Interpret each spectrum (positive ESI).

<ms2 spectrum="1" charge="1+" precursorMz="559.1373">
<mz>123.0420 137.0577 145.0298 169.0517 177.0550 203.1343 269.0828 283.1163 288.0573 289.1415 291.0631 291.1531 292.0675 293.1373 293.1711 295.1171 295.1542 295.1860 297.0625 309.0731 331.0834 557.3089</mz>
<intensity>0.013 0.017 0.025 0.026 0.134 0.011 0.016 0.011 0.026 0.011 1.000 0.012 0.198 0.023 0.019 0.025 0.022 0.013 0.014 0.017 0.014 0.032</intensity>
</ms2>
Ion formula C32H24NaO8+; adduct and structure open. Retention 288 s.

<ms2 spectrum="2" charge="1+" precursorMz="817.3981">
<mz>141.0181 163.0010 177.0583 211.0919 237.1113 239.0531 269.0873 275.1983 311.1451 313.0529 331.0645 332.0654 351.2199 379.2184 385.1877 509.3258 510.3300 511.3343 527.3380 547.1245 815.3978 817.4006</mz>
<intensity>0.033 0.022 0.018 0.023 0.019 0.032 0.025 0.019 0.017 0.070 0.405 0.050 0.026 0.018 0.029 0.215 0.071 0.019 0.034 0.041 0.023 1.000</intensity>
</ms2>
C41H62NaO15+; most likely C41H62O15 as [M+Na]+. No structure assigned. Retention 290 s.

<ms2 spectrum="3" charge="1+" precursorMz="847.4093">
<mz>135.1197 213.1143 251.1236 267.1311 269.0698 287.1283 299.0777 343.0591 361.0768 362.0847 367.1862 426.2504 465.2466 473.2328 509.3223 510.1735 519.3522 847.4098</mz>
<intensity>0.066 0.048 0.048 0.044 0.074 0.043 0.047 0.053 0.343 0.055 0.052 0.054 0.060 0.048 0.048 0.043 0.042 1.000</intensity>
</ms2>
Main product ions: 473.2328 C28H34NaO5+, 213.1143 C11H17O4+. Ion formula C42H64NaO16+; adduct and structure open. Retention 293 s.
Chance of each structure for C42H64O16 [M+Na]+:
CC1(C)CCC2(C(=O)O)C(O)CC3(C)C(=CCC4C5(C)CCC(OC6OC(C(=O)O)C(O)C(O)C6OC6OC(CO)C(O)C(O)C6O)C(C)(C=O)C5CCC43C)C2C1 0.13
not listed 0.87

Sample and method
Source: Ceratotherium simum simum
MS platform: maXis
Study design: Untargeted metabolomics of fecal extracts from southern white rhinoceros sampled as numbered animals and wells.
Extract: methanol
Method: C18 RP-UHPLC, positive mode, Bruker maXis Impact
Material: feces
Study: SD Zoo - TheWilds - Maxis
Tags: Rhino, fecal
